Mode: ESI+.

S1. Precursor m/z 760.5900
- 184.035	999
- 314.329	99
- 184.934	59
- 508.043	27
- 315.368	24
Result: The ion is C42H83NO8P+. Likely class: Glycerophospholipids. Elutes at 64.2 min.

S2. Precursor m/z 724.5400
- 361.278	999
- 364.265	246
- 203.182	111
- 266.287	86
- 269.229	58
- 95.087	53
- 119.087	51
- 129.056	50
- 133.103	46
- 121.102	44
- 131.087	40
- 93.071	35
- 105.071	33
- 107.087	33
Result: The ion is C41H75NO7P+. Likely class: Glycerophospholipids. Elutes at 63.8 min.
Assigned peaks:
- m/z 95.087 C7H11+
- m/z 119.087 C9H11+
- m/z 121.102 C9H13+
- m/z 129.056 C6H9O3+
- m/z 133.103 C10H13+
- m/z 203.182 C15H23+
- m/z 266.287 C18H36N+
- m/z 269.229 C20H29+
- m/z 361.278 C23H37O3+

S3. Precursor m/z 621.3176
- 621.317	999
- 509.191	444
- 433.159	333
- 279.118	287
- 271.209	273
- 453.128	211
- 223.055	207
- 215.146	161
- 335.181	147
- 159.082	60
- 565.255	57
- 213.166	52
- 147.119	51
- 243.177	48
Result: Likely formula C33H50O7P2 ([M+H]+, ion C33H51O7P2+). Likely class: Benzene and substituted derivatives. Elutes at 60.4 min.
Assigned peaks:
- m/z 147.119 C11H15+
- m/z 159.082 C11H11O+
- m/z 213.166 C16H21+
- m/z 215.146 C15H19O+
- m/z 243.177 C17H23O+
- m/z 271.209 C19H27O+
- m/z 433.159 C19H31O7P2+
- m/z 453.128 C21H27O7P2+
- m/z 509.191 C25H35O7P2+
- m/z 565.255 C29H43O7P2+ loss of C4H8
- m/z 621.317 precursor
Chance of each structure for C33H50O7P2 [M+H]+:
- CC(C)(C)c1ccc(OP2OCC3(CO2)COP(=O)(Oc2ccc(C(C)(C)C)cc2C(C)(C)C)OC3)c(C(C)(C)C)c1 0.30
- CC(C)(C)c1ccc(OP2(=O)OCC3(CO2)COP(=O)(c2ccc(C(C)(C)C)cc2C(C)(C)C)OC3)c(C(C)(C)C)c1 (in silico) 0.04
- something else 0.66

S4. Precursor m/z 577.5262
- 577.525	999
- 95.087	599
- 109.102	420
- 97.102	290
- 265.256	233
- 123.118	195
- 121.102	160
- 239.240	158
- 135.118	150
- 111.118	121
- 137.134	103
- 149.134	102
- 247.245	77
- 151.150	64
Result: Likely formula C37H70O5 ([M+H-H2O]+, ion C37H69O4+). Likely class: Glycerolipids. Elutes at 60.2 min.
Assigned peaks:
- m/z 95.087 C7H11+
- m/z 97.102 C7H13+
- m/z 109.102 C8H13+
- m/z 111.118 C8H15+
- m/z 121.102 C9H13+
- m/z 123.118 C9H15+
- m/z 135.118 C10H15+
- m/z 137.134 C10H17+
- m/z 149.134 C11H17+
- m/z 151.150 C11H19+
- m/z 239.240 C16H31O+
- m/z 247.245 C18H31+
- m/z 265.256 C18H33O+
- m/z 577.525 precursor

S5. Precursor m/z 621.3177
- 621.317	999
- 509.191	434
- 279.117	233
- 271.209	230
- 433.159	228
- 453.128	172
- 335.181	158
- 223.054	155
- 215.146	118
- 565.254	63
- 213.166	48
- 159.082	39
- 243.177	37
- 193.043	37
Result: Likely formula C33H50O7P2 ([M+H]+, ion C33H51O7P2+). Likely class: Benzene and substituted derivatives. Elutes at 63.5 min.
Assigned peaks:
- m/z 159.082 C11H11O+
- m/z 213.166 C16H21+
- m/z 215.146 C15H19O+
- m/z 243.177 C17H23O+
- m/z 271.209 C19H27O+
- m/z 433.159 C19H31O7P2+
- m/z 453.128 C21H27O7P2+
- m/z 509.191 C25H35O7P2+
- m/z 565.254 C29H43O7P2+ loss of C4H8
- m/z 621.317 precursor
Chance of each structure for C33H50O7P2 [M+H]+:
- CC(C)(C)c1ccc(OP2OCC3(CO2)COP(=O)(Oc2ccc(C(C)(C)C)cc2C(C)(C)C)OC3)c(C(C)(C)C)c1 0.30
- CC(C)(C)c1ccc(OP2(=O)OCC3(CO2)COP(=O)(c2ccc(C(C)(C)C)cc2C(C)(C)C)OC3)c(C(C)(C)C)c1 (in silico) 0.04
- something else 0.66

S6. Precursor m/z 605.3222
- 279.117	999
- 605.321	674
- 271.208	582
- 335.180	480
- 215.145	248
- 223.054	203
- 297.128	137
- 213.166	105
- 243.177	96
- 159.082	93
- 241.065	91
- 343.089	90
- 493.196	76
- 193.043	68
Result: [M+H]+ of C33H50O6P2: Bis (2,4-di-tert-butylphenyl) pentaerythritol diphosphite, CC(C)(C)c1ccc(OP2OCC3(CO2)COP(Oc2ccc(C(C)(C)C)cc2C(C)(C)C)OC3)c(C(C)(C)C)c1, or an isomer much like it. Likely class: Benzene and substituted derivatives. Elutes at 59.8 min.
Assigned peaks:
- m/z 159.082 C11H11O+
- m/z 213.166 C16H21+
- m/z 215.145 C15H19O+
- m/z 243.177 C17H23O+
- m/z 271.208 C19H27O+
- m/z 343.089 C15H21O5P2+
- m/z 493.196 C25H35O6P2+
- m/z 605.321 precursor
Chance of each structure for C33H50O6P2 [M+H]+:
- Bis (2,4-di-tert-butylphenyl) pentaerythritol diphosphite, CC(C)(C)c1ccc(OP2OCC3(CO2)COP(Oc2ccc(C(C)(C)C)cc2C(C)(C)C)OC3)c(C(C)(C)C)c1 0.41
- something else 0.59

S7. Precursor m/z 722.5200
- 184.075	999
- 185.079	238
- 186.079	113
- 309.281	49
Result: The ion is C41H73NO7P+. Likely class: Glycerophospholipids. Elutes at 63.8 min.
Assigned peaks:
- m/z 184.075 C5H15NO4P+
- m/z 309.281 C20H37O2+

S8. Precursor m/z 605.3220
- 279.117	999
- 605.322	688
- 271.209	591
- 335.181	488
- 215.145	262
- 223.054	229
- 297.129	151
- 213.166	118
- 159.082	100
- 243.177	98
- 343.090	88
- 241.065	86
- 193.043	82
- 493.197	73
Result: [M+H]+ of C33H50O6P2: Bis (2,4-di-tert-butylphenyl) pentaerythritol diphosphite, CC(C)(C)c1ccc(OP2OCC3(CO2)COP(Oc2ccc(C(C)(C)C)cc2C(C)(C)C)OC3)c(C(C)(C)C)c1, or an isomer much like it. Likely class: Benzene and substituted derivatives. Elutes at 64.2 min.
Assigned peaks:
- m/z 159.082 C11H11O+
- m/z 213.166 C16H21+
- m/z 215.145 C15H19O+
- m/z 243.177 C17H23O+
- m/z 271.209 C19H27O+
- m/z 343.090 C15H21O5P2+
- m/z 493.197 C25H35O6P2+
- m/z 605.322 precursor
Chance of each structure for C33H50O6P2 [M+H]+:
- Bis (2,4-di-tert-butylphenyl) pentaerythritol diphosphite, CC(C)(C)c1ccc(OP2OCC3(CO2)COP(Oc2ccc(C(C)(C)C)cc2C(C)(C)C)OC3)c(C(C)(C)C)c1 0.41
- something else 0.59

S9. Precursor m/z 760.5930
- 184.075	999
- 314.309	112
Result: Likely formula C42H82NO8P ([M+H]+, ion C42H83NO8P+). Likely class: Glycerophospholipids. Elutes at 62.1 min.
Assigned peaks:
- m/z 184.075 C5H15NO4P+
- m/z 314.309 C19H40NO2+

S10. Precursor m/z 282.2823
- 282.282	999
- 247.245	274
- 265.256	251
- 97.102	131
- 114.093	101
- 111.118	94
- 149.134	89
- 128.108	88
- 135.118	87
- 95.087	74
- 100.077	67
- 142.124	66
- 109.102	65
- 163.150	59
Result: The ion is C18H36NO+. Likely class: Fatty Acyls. May be an in-source fragment. Elutes at 61.5 min.
Assigned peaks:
- m/z 95.087 C7H11+
- m/z 97.102 C7H13+
- m/z 100.077 C5H10NO+
- m/z 109.102 C8H13+
- m/z 111.118 C8H15+
- m/z 114.093 C6H12NO+
- m/z 128.108 C7H14NO+
- m/z 135.118 C10H15+
- m/z 142.124 C8H16NO+
- m/z 149.134 C11H17+
- m/z 247.245 C18H31+ loss of H2O + NH3
- m/z 265.256 C18H33O+ loss of NH3
- m/z 282.282 precursor

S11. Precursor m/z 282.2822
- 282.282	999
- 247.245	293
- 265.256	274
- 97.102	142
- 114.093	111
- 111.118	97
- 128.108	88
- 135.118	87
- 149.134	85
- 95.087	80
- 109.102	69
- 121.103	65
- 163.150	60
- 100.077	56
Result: The ion is C18H36NO+. Likely class: Fatty Acyls. May be an in-source fragment. Elutes at 59.4 min.
Assigned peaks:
- m/z 95.087 C7H11+
- m/z 97.102 C7H13+
- m/z 100.077 C5H10NO+
- m/z 109.102 C8H13+
- m/z 111.118 C8H15+
- m/z 114.093 C6H12NO+
- m/z 121.103 C9H13+
- m/z 128.108 C7H14NO+
- m/z 135.118 C10H15+
- m/z 149.134 C11H17+
- m/z 247.245 C18H31+ loss of H2O + NH3
- m/z 265.256 C18H33O+ loss of NH3
- m/z 282.282 precursor

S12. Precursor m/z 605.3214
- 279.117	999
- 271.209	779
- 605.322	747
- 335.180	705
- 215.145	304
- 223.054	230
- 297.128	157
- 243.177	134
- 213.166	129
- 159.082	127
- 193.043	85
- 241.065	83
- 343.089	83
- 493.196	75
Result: [M+H]+, C33H50O6P2, CC(C)(C)c1ccc(OP2OCC3(CO2)COP(Oc2ccc(C(C)(C)C)cc2C(C)(C)C)OC3)c(C(C)(C)C)c1, Bis (2,4-di-tert-butylphenyl) pentaerythritol diphosphite [level 2]. Elutes at 57.7 min.
Assigned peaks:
- m/z 159.082 C11H11O+
- m/z 213.166 C16H21+
- m/z 215.145 C15H19O+
- m/z 243.177 C17H23O+
- m/z 271.209 C19H27O+
- m/z 605.322 precursor

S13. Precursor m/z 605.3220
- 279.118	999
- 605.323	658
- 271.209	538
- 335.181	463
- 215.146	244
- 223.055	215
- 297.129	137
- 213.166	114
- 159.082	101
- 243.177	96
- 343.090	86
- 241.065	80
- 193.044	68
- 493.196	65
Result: [M+H]+ of C33H50O6P2: Bis (2,4-di-tert-butylphenyl) pentaerythritol diphosphite, CC(C)(C)c1ccc(OP2OCC3(CO2)COP(Oc2ccc(C(C)(C)C)cc2C(C)(C)C)OC3)c(C(C)(C)C)c1, or an isomer much like it. Elutes at 63.2 min.
Assigned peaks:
- m/z 159.082 C11H11O+
- m/z 213.166 C16H21+
- m/z 215.146 C15H19O+
- m/z 243.177 C17H23O+
- m/z 271.209 C19H27O+
- m/z 343.090 C15H21O5P2+
- m/z 493.196 C25H35O6P2+
- m/z 605.323 precursor
Chance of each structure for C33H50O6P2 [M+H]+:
- Bis (2,4-di-tert-butylphenyl) pentaerythritol diphosphite, CC(C)(C)c1ccc(OP2OCC3(CO2)COP(Oc2ccc(C(C)(C)C)cc2C(C)(C)C)OC3)c(C(C)(C)C)c1 0.41
- something else 0.59

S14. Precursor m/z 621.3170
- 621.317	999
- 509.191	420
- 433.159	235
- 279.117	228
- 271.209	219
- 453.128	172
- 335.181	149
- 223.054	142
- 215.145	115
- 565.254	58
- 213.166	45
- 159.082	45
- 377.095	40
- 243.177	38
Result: Likely formula C33H50O7P2 ([M+H]+, ion C33H51O7P2+). Elutes at 64.5 min.
Assigned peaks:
- m/z 159.082 C11H11O+
- m/z 213.166 C16H21+
- m/z 215.145 C15H19O+
- m/z 243.177 C17H23O+
- m/z 271.209 C19H27O+
- m/z 377.095 C15H23O7P2+
- m/z 433.159 C19H31O7P2+
- m/z 453.128 C21H27O7P2+
- m/z 509.191 C25H35O7P2+
- m/z 565.254 C29H43O7P2+ loss of C4H8
- m/z 621.317 precursor
Chance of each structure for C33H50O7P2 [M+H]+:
- CC(C)(C)c1ccc(OP2OCC3(CO2)COP(=O)(Oc2ccc(C(C)(C)C)cc2C(C)(C)C)OC3)c(C(C)(C)C)c1 0.30
- CC(C)(C)c1ccc(OP2(=O)OCC3(CO2)COP(=O)(c2ccc(C(C)(C)C)cc2C(C)(C)C)OC3)c(C(C)(C)C)c1 (in silico) 0.04
- something else 0.66

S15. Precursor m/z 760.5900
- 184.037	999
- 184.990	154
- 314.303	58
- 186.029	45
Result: The ion is C42H83NO8P+. Elutes at 63.1 min.
Assigned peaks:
- m/z 184.037 C4H11NO5P+

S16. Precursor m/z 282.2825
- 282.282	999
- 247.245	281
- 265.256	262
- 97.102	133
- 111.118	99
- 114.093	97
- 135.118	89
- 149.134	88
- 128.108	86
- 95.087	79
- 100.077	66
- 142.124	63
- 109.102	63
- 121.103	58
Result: The ion is C18H36NO+. May be an in-source fragment. Elutes at 58.4 min.
Assigned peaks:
- m/z 95.087 C7H11+
- m/z 97.102 C7H13+
- m/z 100.077 C5H10NO+
- m/z 109.102 C8H13+
- m/z 111.118 C8H15+
- m/z 114.093 C6H12NO+
- m/z 121.103 C9H13+
- m/z 128.108 C7H14NO+
- m/z 135.118 C10H15+
- m/z 142.124 C8H16NO+
- m/z 149.134 C11H17+
- m/z 247.245 C18H31+ loss of H2O + NH3
- m/z 265.256 C18H33O+ loss of NH3
- m/z 282.282 precursor

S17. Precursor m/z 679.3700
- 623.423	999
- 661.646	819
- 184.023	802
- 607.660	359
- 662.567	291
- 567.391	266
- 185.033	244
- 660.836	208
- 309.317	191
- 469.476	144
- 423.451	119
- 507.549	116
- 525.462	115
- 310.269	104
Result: Unassigned. Elutes at 62.4 min.

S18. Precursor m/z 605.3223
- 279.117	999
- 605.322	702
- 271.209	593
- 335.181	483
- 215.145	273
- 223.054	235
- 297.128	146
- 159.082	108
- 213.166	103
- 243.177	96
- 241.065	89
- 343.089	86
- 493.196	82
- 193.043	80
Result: [M+H]+ of C33H50O6P2: Bis (2,4-di-tert-butylphenyl) pentaerythritol diphosphite, CC(C)(C)c1ccc(OP2OCC3(CO2)COP(Oc2ccc(C(C)(C)C)cc2C(C)(C)C)OC3)c(C(C)(C)C)c1, or an isomer much like it. Elutes at 61.8 min.
Assigned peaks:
- m/z 159.082 C11H11O+
- m/z 213.166 C16H21+
- m/z 215.145 C15H19O+
- m/z 243.177 C17H23O+
- m/z 271.209 C19H27O+
- m/z 343.089 C15H21O5P2+
- m/z 493.196 C25H35O6P2+
- m/z 605.322 precursor
Chance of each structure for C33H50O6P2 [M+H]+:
- Bis (2,4-di-tert-butylphenyl) pentaerythritol diphosphite, CC(C)(C)c1ccc(OP2OCC3(CO2)COP(Oc2ccc(C(C)(C)C)cc2C(C)(C)C)OC3)c(C(C)(C)C)c1 0.41
- something else 0.59

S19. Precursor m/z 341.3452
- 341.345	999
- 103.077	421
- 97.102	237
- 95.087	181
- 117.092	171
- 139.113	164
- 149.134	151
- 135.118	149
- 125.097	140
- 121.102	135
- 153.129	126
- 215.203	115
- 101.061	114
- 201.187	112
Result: Likely formula C22H44O2 ([M+H]+, ion C22H45O2+). Likely class: Fatty Acyls. Elutes at 63.2 min.
Assigned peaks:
- m/z 95.087 C7H11+
- m/z 97.102 C7H13+
- m/z 101.061 C5H9O2+
- m/z 103.077 C5H11O2+
- m/z 117.092 C6H13O2+
- m/z 121.102 C9H13+
- m/z 125.097 C8H13O+
- m/z 135.118 C10H15+
- m/z 139.113 C9H15O+
- m/z 149.134 C11H17+
- m/z 153.129 C10H17O+
- m/z 201.187 C12H25O2+
- m/z 215.203 C13H27O2+
- m/z 341.345 precursor
Chance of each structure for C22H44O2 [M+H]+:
- Methyl heneicosanoate, CCCCCCCCCCCCCCCCCCCCC(=O)OC 0.09
- something else 0.91

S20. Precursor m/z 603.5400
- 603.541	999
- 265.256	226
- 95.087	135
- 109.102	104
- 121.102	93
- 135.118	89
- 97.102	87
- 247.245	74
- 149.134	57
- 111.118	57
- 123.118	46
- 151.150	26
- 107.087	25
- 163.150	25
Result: Likely formula C39H72O5 ([M+H-H2O]+, ion C39H71O4+). Likely class: Glycerolipids. Elutes at 59.9 min.
Assigned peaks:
- m/z 95.087 C7H11+
- m/z 97.102 C7H13+
- m/z 107.087 C8H11+
- m/z 109.102 C8H13+
- m/z 111.118 C8H15+
- m/z 121.102 C9H13+
- m/z 123.118 C9H15+
- m/z 135.118 C10H15+
- m/z 149.134 C11H17+
- m/z 151.150 C11H19+
- m/z 163.150 C12H19+
- m/z 247.245 C18H31+
- m/z 265.256 C18H33O+
- m/z 603.541 precursor

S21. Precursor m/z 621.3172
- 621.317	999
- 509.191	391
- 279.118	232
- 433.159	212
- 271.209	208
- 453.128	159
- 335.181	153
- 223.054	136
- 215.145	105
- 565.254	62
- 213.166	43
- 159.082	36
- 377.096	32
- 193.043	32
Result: Likely formula C33H50O7P2 ([M+H]+, ion C33H51O7P2+). Likely class: Benzene and substituted derivatives. Elutes at 62.4 min.
Assigned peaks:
- m/z 159.082 C11H11O+
- m/z 213.166 C16H21+
- m/z 215.145 C15H19O+
- m/z 271.209 C19H27O+
- m/z 377.096 C15H23O7P2+
- m/z 433.159 C19H31O7P2+
- m/z 453.128 C21H27O7P2+
- m/z 509.191 C25H35O7P2+
- m/z 565.254 C29H43O7P2+ loss of C4H8
- m/z 621.317 precursor
Chance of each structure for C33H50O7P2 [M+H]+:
- CC(C)(C)c1ccc(OP2OCC3(CO2)COP(=O)(Oc2ccc(C(C)(C)C)cc2C(C)(C)C)OC3)c(C(C)(C)C)c1 0.30
- CC(C)(C)c1ccc(OP2(=O)OCC3(CO2)COP(=O)(c2ccc(C(C)(C)C)cc2C(C)(C)C)OC3)c(C(C)(C)C)c1 (in silico) 0.04
- something else 0.66

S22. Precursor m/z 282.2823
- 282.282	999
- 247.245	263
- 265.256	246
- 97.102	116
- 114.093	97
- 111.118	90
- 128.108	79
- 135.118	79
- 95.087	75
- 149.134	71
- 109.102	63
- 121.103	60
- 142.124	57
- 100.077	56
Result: The ion is C18H36NO+. Likely class: Fatty Acyls. May be an in-source fragment. Elutes at 62.6 min.
Assigned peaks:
- m/z 95.087 C7H11+
- m/z 97.102 C7H13+
- m/z 100.077 C5H10NO+
- m/z 109.102 C8H13+
- m/z 111.118 C8H15+
- m/z 114.093 C6H12NO+
- m/z 121.103 C9H13+
- m/z 128.108 C7H14NO+
- m/z 135.118 C10H15+
- m/z 142.124 C8H16NO+
- m/z 149.134 C11H17+
- m/z 247.245 C18H31+ loss of H2O + NH3
- m/z 265.256 C18H33O+ loss of NH3
- m/z 282.282 precursor

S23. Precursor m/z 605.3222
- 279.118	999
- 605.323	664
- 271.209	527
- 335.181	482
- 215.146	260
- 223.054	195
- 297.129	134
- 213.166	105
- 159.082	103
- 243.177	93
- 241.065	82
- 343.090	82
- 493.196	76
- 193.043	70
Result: [M+H]+ of C33H50O6P2: Bis (2,4-di-tert-butylphenyl) pentaerythritol diphosphite, CC(C)(C)c1ccc(OP2OCC3(CO2)COP(Oc2ccc(C(C)(C)C)cc2C(C)(C)C)OC3)c(C(C)(C)C)c1, or an isomer much like it. Likely class: Benzene and substituted derivatives. Elutes at 60.8 min.
Assigned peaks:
- m/z 159.082 C11H11O+
- m/z 213.166 C16H21+
- m/z 215.146 C15H19O+
- m/z 243.177 C17H23O+
- m/z 271.209 C19H27O+
- m/z 343.090 C15H21O5P2+
- m/z 493.196 C25H35O6P2+
- m/z 605.323 precursor
Chance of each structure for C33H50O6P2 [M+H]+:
- Bis (2,4-di-tert-butylphenyl) pentaerythritol diphosphite, CC(C)(C)c1ccc(OP2OCC3(CO2)COP(Oc2ccc(C(C)(C)C)cc2C(C)(C)C)OC3)c(C(C)(C)C)c1 0.41
- something else 0.59

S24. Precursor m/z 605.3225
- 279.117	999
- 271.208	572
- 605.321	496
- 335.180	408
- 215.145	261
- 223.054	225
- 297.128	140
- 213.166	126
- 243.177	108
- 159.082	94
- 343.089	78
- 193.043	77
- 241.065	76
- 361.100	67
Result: [M+H]+ of C33H50O6P2: Bis (2,4-di-tert-butylphenyl) pentaerythritol diphosphite, CC(C)(C)c1ccc(OP2OCC3(CO2)COP(Oc2ccc(C(C)(C)C)cc2C(C)(C)C)OC3)c(C(C)(C)C)c1, or an isomer much like it. Likely class: Benzene and substituted derivatives. Elutes at 58.7 min.
Assigned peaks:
- m/z 159.082 C11H11O+
- m/z 213.166 C16H21+
- m/z 215.145 C15H19O+
- m/z 243.177 C17H23O+
- m/z 271.208 C19H27O+
- m/z 343.089 C15H21O5P2+
- m/z 361.100 C15H23O6P2+
- m/z 605.321 precursor
Chance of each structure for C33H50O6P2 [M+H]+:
- Bis (2,4-di-tert-butylphenyl) pentaerythritol diphosphite, CC(C)(C)c1ccc(OP2OCC3(CO2)COP(Oc2ccc(C(C)(C)C)cc2C(C)(C)C)OC3)c(C(C)(C)C)c1 0.41
- something else 0.59

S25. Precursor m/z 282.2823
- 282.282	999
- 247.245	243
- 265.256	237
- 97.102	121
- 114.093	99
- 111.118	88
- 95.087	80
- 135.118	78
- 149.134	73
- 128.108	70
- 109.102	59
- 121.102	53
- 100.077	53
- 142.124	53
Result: The ion is C18H36NO+. Likely class: Fatty Acyls. May be an in-source fragment. Elutes at 63.6 min.
Assigned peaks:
- m/z 95.087 C7H11+
- m/z 97.102 C7H13+
- m/z 100.077 C5H10NO+
- m/z 109.102 C8H13+
- m/z 111.118 C8H15+
- m/z 114.093 C6H12NO+
- m/z 121.102 C9H13+
- m/z 128.108 C7H14NO+
- m/z 135.118 C10H15+
- m/z 142.124 C8H16NO+
- m/z 149.134 C11H17+
- m/z 247.245 C18H31+ loss of H2O + NH3
- m/z 265.256 C18H33O+ loss of NH3
- m/z 282.282 precursor

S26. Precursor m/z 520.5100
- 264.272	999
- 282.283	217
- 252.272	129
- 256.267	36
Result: Cer 18:1;O2/16:0, C34H67NO3, [M+H-H2O]+; ceramide by its class-specific fragments. Double-bond positions are not determined. Elutes at 64.3 min.
Assigned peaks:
- m/z 252.272 C17H34N+
- m/z 264.272 C18H34N+
- m/z 282.283 C18H36NO+

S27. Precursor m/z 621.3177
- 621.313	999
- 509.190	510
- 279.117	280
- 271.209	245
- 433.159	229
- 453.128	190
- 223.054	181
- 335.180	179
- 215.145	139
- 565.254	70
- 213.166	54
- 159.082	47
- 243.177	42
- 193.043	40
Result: Likely formula C33H50O7P2 ([M+H]+, ion C33H51O7P2+). Likely class: Benzene and substituted derivatives. Elutes at 58.2 min.
Assigned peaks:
- m/z 159.082 C11H11O+
- m/z 213.166 C16H21+
- m/z 215.145 C15H19O+
- m/z 243.177 C17H23O+
- m/z 271.209 C19H27O+
- m/z 433.159 C19H31O7P2+
- m/z 453.128 C21H27O7P2+
- m/z 509.190 C25H35O7P2+
- m/z 565.254 C29H43O7P2+ loss of C4H8
- m/z 621.313 precursor
Chance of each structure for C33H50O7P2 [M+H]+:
- CC(C)(C)c1ccc(OP2OCC3(CO2)COP(=O)(Oc2ccc(C(C)(C)C)cc2C(C)(C)C)OC3)c(C(C)(C)C)c1 0.30
- CC(C)(C)c1ccc(OP2(=O)OCC3(CO2)COP(=O)(c2ccc(C(C)(C)C)cc2C(C)(C)C)OC3)c(C(C)(C)C)c1 (in silico) 0.04
- something else 0.66

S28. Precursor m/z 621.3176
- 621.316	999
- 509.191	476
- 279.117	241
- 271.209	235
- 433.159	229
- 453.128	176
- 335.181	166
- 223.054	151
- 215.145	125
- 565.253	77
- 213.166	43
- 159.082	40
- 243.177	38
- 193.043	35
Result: Likely formula C33H50O7P2 ([M+H]+, ion C33H51O7P2+). Likely class: Benzene and substituted derivatives. Elutes at 59.3 min.
Assigned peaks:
- m/z 159.082 C11H11O+
- m/z 213.166 C16H21+
- m/z 215.145 C15H19O+
- m/z 243.177 C17H23O+
- m/z 271.209 C19H27O+
- m/z 433.159 C19H31O7P2+
- m/z 453.128 C21H27O7P2+
- m/z 509.191 C25H35O7P2+
- m/z 565.253 C29H43O7P2+ loss of C4H8
- m/z 621.316 precursor
Chance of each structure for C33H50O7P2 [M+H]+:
- CC(C)(C)c1ccc(OP2OCC3(CO2)COP(=O)(Oc2ccc(C(C)(C)C)cc2C(C)(C)C)OC3)c(C(C)(C)C)c1 0.30
- CC(C)(C)c1ccc(OP2(=O)OCC3(CO2)COP(=O)(c2ccc(C(C)(C)C)cc2C(C)(C)C)OC3)c(C(C)(C)C)c1 (in silico) 0.04
- something else 0.66

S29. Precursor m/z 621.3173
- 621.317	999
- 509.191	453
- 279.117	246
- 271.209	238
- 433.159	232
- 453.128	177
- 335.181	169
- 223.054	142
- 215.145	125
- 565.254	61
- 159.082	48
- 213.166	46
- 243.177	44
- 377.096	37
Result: Likely formula C33H50O7P2 ([M+H]+, ion C33H51O7P2+). Likely class: Benzene and substituted derivatives. Elutes at 61.3 min.
Assigned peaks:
- m/z 159.082 C11H11O+
- m/z 213.166 C16H21+
- m/z 215.145 C15H19O+
- m/z 243.177 C17H23O+
- m/z 271.209 C19H27O+
- m/z 377.096 C15H23O7P2+
- m/z 433.159 C19H31O7P2+
- m/z 453.128 C21H27O7P2+
- m/z 509.191 C25H35O7P2+
- m/z 565.254 C29H43O7P2+ loss of C4H8
- m/z 621.317 precursor
Chance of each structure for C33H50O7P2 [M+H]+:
- CC(C)(C)c1ccc(OP2OCC3(CO2)COP(=O)(Oc2ccc(C(C)(C)C)cc2C(C)(C)C)OC3)c(C(C)(C)C)c1 0.30
- CC(C)(C)c1ccc(OP2(=O)OCC3(CO2)COP(=O)(c2ccc(C(C)(C)C)cc2C(C)(C)C)OC3)c(C(C)(C)C)c1 (in silico) 0.04
- something else 0.66

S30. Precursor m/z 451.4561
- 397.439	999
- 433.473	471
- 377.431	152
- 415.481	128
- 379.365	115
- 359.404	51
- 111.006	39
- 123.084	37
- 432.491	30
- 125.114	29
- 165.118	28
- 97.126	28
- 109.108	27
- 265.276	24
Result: Unassigned. Elutes at 62.6 min.

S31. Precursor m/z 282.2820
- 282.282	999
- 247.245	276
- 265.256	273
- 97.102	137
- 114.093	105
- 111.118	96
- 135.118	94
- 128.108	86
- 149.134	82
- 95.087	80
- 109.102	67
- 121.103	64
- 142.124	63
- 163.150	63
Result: The ion is C18H36NO+. Likely class: Fatty Acyls. Elutes at 57.4 min.
Assigned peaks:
- m/z 95.087 C7H11+
- m/z 97.102 C7H13+
- m/z 109.102 C8H13+
- m/z 111.118 C8H15+
- m/z 114.093 C6H12NO+
- m/z 121.103 C9H13+
- m/z 128.108 C7H14NO+
- m/z 135.118 C10H15+
- m/z 142.124 C8H16NO+
- m/z 149.134 C11H17+
- m/z 247.245 C18H31+ loss of H2O + NH3
- m/z 265.256 C18H33O+ loss of NH3
- m/z 282.282 precursor

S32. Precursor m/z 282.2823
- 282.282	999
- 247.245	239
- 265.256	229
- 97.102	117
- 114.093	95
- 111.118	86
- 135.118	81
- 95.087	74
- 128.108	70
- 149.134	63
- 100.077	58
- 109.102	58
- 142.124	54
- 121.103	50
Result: The ion is C18H36NO+. Likely class: Fatty Acyls. May be an in-source fragment. Elutes at 64.7 min.
Assigned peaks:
- m/z 95.087 C7H11+
- m/z 97.102 C7H13+
- m/z 100.077 C5H10NO+
- m/z 109.102 C8H13+
- m/z 111.118 C8H15+
- m/z 114.093 C6H12NO+
- m/z 121.103 C9H13+
- m/z 128.108 C7H14NO+
- m/z 135.118 C10H15+
- m/z 142.124 C8H16NO+
- m/z 149.134 C11H17+
- m/z 247.245 C18H31+ loss of H2O + NH3
- m/z 265.256 C18H33O+ loss of NH3
- m/z 282.282 precursor

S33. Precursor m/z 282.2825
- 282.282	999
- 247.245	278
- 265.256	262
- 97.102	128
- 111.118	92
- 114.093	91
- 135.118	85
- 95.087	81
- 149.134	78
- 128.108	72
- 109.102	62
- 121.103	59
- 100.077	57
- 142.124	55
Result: The ion is C18H36NO+. Likely class: Fatty Acyls. May be an in-source fragment. Elutes at 60.5 min.
Assigned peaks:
- m/z 95.087 C7H11+
- m/z 97.102 C7H13+
- m/z 100.077 C5H10NO+
- m/z 109.102 C8H13+
- m/z 111.118 C8H15+
- m/z 114.093 C6H12NO+
- m/z 121.103 C9H13+
- m/z 128.108 C7H14NO+
- m/z 135.118 C10H15+
- m/z 142.124 C8H16NO+
- m/z 149.134 C11H17+
- m/z 247.245 C18H31+ loss of H2O + NH3
- m/z 265.256 C18H33O+ loss of NH3
- m/z 282.282 precursor

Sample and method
Sample origin: Mus musculus
MS platform: LTQ Orbitrap Velos
Preparation in this study: Lipid extraction from about 2x10^5 dendritic cells; LC-MS in positive ion mode on an LTQ Orbitrap Velos.
Material: dendritic cells
Time: 4 h
Method: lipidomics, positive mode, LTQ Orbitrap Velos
Treatment: West Nile virus wild type (WNV-NY)
Data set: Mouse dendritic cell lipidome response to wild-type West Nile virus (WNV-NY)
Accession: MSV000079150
